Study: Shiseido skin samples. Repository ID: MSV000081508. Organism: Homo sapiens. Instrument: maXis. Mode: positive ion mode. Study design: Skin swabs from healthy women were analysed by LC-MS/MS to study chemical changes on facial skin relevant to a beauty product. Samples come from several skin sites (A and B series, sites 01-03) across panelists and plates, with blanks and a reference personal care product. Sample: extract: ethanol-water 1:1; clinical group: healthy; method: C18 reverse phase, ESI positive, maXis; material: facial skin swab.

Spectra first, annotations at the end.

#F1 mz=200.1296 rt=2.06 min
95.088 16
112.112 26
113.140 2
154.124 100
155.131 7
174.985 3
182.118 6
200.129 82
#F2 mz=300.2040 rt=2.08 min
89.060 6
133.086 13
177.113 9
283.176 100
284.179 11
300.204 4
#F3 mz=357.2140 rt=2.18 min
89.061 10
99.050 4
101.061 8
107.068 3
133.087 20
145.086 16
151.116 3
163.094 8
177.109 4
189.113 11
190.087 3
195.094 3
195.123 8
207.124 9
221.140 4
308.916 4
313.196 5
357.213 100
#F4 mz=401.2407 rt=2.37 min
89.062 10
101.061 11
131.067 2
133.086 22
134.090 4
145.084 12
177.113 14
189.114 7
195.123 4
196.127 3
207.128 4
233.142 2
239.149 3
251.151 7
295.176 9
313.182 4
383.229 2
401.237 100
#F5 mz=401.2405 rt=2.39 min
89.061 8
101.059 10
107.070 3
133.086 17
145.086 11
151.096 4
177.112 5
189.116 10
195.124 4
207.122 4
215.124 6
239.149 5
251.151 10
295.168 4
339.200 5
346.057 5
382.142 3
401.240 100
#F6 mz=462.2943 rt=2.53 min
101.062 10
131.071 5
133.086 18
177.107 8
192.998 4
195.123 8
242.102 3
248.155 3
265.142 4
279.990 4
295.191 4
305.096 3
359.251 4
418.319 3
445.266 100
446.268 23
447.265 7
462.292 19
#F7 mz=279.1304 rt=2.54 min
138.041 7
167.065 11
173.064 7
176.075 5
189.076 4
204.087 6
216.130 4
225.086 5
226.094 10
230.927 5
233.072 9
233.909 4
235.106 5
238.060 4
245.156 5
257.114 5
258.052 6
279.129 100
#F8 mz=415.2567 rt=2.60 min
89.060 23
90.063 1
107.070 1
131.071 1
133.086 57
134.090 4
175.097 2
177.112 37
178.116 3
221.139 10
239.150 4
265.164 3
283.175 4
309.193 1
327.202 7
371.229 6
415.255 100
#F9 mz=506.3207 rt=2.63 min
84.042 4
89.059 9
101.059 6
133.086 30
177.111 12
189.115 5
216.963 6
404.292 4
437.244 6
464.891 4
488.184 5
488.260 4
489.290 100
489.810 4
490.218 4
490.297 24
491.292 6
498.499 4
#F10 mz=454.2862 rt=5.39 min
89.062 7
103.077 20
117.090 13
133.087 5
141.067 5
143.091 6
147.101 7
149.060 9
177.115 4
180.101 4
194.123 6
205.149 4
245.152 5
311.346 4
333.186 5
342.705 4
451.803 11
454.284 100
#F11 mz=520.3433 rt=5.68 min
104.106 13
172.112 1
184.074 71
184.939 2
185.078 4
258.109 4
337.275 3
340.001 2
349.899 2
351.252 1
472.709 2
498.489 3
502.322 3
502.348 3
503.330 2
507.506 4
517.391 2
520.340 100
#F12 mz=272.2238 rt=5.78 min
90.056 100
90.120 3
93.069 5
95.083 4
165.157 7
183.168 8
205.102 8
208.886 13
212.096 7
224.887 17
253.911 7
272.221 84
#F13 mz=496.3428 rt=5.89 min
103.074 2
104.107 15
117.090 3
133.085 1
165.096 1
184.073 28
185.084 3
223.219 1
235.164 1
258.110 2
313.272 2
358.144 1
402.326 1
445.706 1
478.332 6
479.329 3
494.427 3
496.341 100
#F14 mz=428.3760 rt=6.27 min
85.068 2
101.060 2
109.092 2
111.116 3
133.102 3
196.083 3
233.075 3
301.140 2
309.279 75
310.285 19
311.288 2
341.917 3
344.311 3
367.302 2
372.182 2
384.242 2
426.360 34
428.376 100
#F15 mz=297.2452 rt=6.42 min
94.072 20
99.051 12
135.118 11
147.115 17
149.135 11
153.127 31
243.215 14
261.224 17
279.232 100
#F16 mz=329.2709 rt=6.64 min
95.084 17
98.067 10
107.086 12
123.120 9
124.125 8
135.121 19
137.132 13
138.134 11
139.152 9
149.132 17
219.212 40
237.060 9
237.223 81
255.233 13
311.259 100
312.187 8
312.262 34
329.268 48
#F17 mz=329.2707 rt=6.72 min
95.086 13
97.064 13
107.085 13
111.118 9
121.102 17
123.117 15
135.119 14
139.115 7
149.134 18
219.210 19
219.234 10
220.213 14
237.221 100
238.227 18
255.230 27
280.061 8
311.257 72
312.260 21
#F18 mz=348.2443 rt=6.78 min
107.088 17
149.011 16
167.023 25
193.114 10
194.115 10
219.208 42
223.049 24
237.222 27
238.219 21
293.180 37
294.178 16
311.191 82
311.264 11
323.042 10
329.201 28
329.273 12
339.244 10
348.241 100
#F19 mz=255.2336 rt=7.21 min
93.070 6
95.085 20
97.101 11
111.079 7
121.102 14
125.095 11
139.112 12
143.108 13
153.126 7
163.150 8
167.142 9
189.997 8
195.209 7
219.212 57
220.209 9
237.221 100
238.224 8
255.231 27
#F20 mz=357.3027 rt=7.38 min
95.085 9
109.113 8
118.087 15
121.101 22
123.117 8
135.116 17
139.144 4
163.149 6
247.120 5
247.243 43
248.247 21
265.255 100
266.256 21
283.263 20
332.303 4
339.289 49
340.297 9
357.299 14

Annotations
F1 (200.1296): C10H18NO3+; most likely C10H17NO3 as [M+H]+. No structure assigned. Class: Carboxylic acids and derivatives.
Ranked candidates for C10H17NO3 [M+H]+: 4-(acetamidomethyl)cyclohexane-1-carboxylic acid, CC(=O)NCC1CCC(C(=O)O)CC1, p=27%; 1-acetamido-4-methylcyclohexane-1-carboxylic acid, CC(=O)NC1(C(=O)O)CCC(C)CC1, p=7%; 2-acetamido-2-cyclohexylacetic acid, CC(=O)NC(C(=O)O)C1CCCCC1, p=6%; something else, p=60%
Annotated peaks: 200.129 C10H18NO3+ precursor; 182.118 C10H16NO2+ (loss of H2O); 154.124 C9H16NO+ (loss of CH2O2); 112.112 C7H14N+ (loss of C3H4O3)
F2 (300.2040): C12H26O7, seen as [M+NH4]+; assigned to Hexaethylene glycol, OCCOCCOCCOCCOCCOCCO. Class: Organooxygen compounds.
Ranked candidates for C12H26O7 [M+NH4]+: Hexaethylene glycol, OCCOCCOCCOCCOCCOCCO, p=96%; something else, p=4%
Annotated peaks: 300.204 C12H30NO7+ precursor; 283.176 C12H27O7+ (loss of NH3); 133.086 C6H13O3+; 89.060 C4H9O2+
F3 (357.2140): C15H33O9+; most likely C15H32O9 as [M+H]+. No structure assigned.
Ranked candidates for C15H32O9 [M+H]+: 1,3-bis[2-[2-(2-hydroxyethoxy)ethoxy]ethoxy]propan-2-ol, OCCOCCOCCOCC(O)COCCOCCOCCO, p=8%; OCCOCCOCC(COCCOCCO)OCCOCCO, p=8%; OCCOCCOCCOCCOCCOCCOCC(O)CO, p=4%; something else, p=80%
Annotated peaks: 357.213 C15H33O9+ precursor; 221.140 C10H21O5+; 207.124 C9H19O5+; 195.123 C8H19O5+; 189.113 C9H17O4+; 145.086 C7H13O3+; 133.087 C6H13O3+; 101.061 C5H9O2+; 89.061 C4H9O2+
F4 (401.2407): C17H37O10+; most likely C17H36O10 as [M+H]+. No structure assigned.
Annotated peaks: 401.237 C17H37O10+ precursor; 383.229 C17H35O9+ (loss of H2O); 295.176 C13H27O7+; 251.151 C11H23O6+; 239.149 C10H23O6+; 195.123 C8H19O5+; 189.114 C9H17O4+; 177.113 C8H17O4+; 133.086 C6H13O3+; 101.061 C5H9O2+
F5 (401.2405): C17H37O10+; most likely C17H36O10 as [M+H]+. No structure assigned.
Annotated peaks: 401.240 C17H37O10+ precursor; 339.200 C15H31O8+ (loss of C2H6O2); 251.151 C11H23O6+; 239.149 C10H23O6+; 207.122 C9H19O5+; 195.124 C8H19O5+; 177.112 C8H17O4+; 151.096 C6H15O4+; 145.086 C7H13O3+; 133.086 C6H13O3+; 107.070 C4H11O3+; 101.059 C5H9O2+; 89.061 C4H9O2+
F6 (462.2943): C19H44NO11+; most likely C19H40O11 as [M+NH4]+. No structure assigned. Class: Glycerolipids.
Ranked candidates for C19H40O11 [M+NH4]+: OCCOCCOCCOCCOCCOCC(O)COCCOCCOCCO (in silico), p=6%; OCCOCCOCCOCCOCC(O)COCCOCCOCCOCCO (in silico), p=4%; something else, p=90%
Annotated peaks: 462.292 C19H44NO11+ precursor; 445.266 C19H41O11+ (loss of NH3); 195.123 C8H19O5+; 133.086 C6H13O3+; 131.071 C6H11O3+
F7 (279.1304): Unassigned.
F8 (415.2567): [M+H]+, C18H38O10, OCCOCCOCCOCCOCCOCCOCCOCCOCCO, Nonaethylene glycol [level 2]. Compound class: Organic oxygen compounds / Organooxygen compounds.
Annotated peaks: 415.255 C18H39O10+ precursor; 371.229 C16H35O9+ (loss of C2H4O); 327.202 C14H31O8+ (loss of C4H8O2); 309.193 C14H29O7+; 283.175 C12H27O7+; 265.164 C12H25O6+; 239.150 C10H23O6+; 221.139 C10H21O5+; 177.112 C8H17O4+; 175.097 C8H15O4+; 133.086 C6H13O3+; 131.071 C6H11O3+; 107.070 C4H11O3+; 89.060 C4H9O2+
F9 (506.3207): C21H48NO12+; most likely C21H44O12 as [M+NH4]+. No structure assigned. Class: Glycerolipids.
Ranked candidates for C21H44O12 [M+NH4]+: OCCOCCOCCOCCOCCOCC(O)COCCOCCOCCOCCO (in silico), p=8%; OCCOCCOCCOCCOCCOCCOCC(O)COCCOCCOCCO (in silico), p=5%; something else, p=87%
Annotated peaks: 489.290 C21H45O12+ (loss of NH3); 177.111 C8H17O4+; 133.086 C6H13O3+; 101.059 C5H9O2+; 89.059 C4H9O2+
F10 (454.2862): Unknown.
F11 (520.3433): LPC 18:2, C26H50NO7P, [M+H]+; lysophosphatidylcholine by its class-specific fragments. The chain is known only by its carbons and double bonds.
Annotated peaks: 520.340 C26H51NO7P+ precursor; 337.275 C21H37O3+; 258.109 C8H21NO6P+; 104.106 C5H14NO+
F12 (272.2238): C15H30NO3+; most likely C15H29NO3 as [M+H]+. No structure assigned. Class: Carboxylic acids and derivatives.
Ranked candidates for C15H29NO3 [M+H]+: N-Dodecanoyl-N-methylglycine, CCCCCCCCCCCC(=O)N(C)CC(=O)O, p=33%; 2-(dodecanoylamino)propanoic acid, CCCCCCCCCCCC(=O)NC(C)C(=O)O, p=4%; something else, p=63%
Annotated peaks: 272.221 C15H30NO3+ precursor; 93.069 C7H9+; 90.056 C3H8NO2+
F13 (496.3428): lysophosphatidylcholine; LPC 16:0; C24H50NO7P; [M+H]+.
Annotated peaks: 496.341 C24H51NO7P+ precursor; 478.332 C24H49NO6P+ (loss of H2O); 313.272 C19H37O3+; 184.073 C5H15NO4P+; 117.090 C6H13O2+; 104.107 C5H14NO+; 103.074 C5H11O2+
F14 (428.3760): The ion is C25H50NO4+.
Ranked candidates for C25H50NO4 [M]+: CCCCCCCCCCCCCCCCOC(=O)CC(C[N+](C)(C)C)OC(C)=O (in silico), p=10%; something else, p=90%
Annotated peaks: 428.376 C25H50NO4+ precursor; 309.279 C20H37O2+
F15 (297.2452): C18H33O3+; most likely C18H32O3 as [M+H]+. No structure assigned.
Annotated peaks: 279.232 C18H31O2+ (loss of H2O); 261.224 C18H29O+ (loss of 2 H2O); 153.127 C10H17O+; 147.115 C11H15+; 135.118 C10H15+
F16 (329.2709): The ion is C19H37O4+.
Annotated peaks: 329.268 C19H37O4+ precursor; 311.259 C19H35O3+ (loss of H2O); 255.233 C16H31O2+ (loss of C3H6O2); 237.223 C16H29O+ (loss of C3H8O3); 219.212 C16H27+; 149.132 C11H17+; 137.132 C10H17+; 107.086 C8H11+; 95.084 C7H11+
F17 (329.2707): The ion is C19H37O4+. Class: Glycerolipids.
Annotated peaks: 311.257 C19H35O3+ (loss of H2O); 255.230 C16H31O2+ (loss of C3H6O2); 237.221 C16H29O+ (loss of C3H8O3); 219.210 C16H27+; 149.134 C11H17+; 135.119 C10H15+; 123.117 C9H15+; 121.102 C9H13+; 111.118 C8H15+; 107.085 C8H11+; 97.064 C6H9O+; 95.086 C7H11+
F18 (348.2443): Not annotated.
F19 (255.2336): C16H31O2+; most likely C16H30O2 as [M+H]+. No structure assigned.
Annotated peaks: 255.231 C16H31O2+ precursor; 237.221 C16H29O+ (loss of H2O); 219.212 C16H27+ (loss of 2 H2O); 195.209 C14H27+ (loss of C2H4O2); 167.142 C11H19O+ (loss of C5H12O); 153.126 C10H17O+; 143.108 C8H15O2+; 139.112 C9H15O+; 125.095 C8H13O+; 121.102 C9H13+; 111.079 C7H11O+; 97.101 C7H13+; 95.085 C7H11+; 93.070 C7H9+
F20 (357.3027): C21H41O4+; most likely C21H40O4 as [M+H]+. No structure assigned. Class: Glycerolipids.
Annotated peaks: 357.299 C21H41O4+ precursor; 339.289 C21H39O3+ (loss of H2O); 283.263 C18H35O2+ (loss of C3H6O2); 265.255 C18H33O+ (loss of C3H8O3); 247.243 C18H31+; 163.149 C12H19+; 135.116 C10H15+; 123.117 C9H15+; 121.101 C9H13+; 95.085 C7H11+
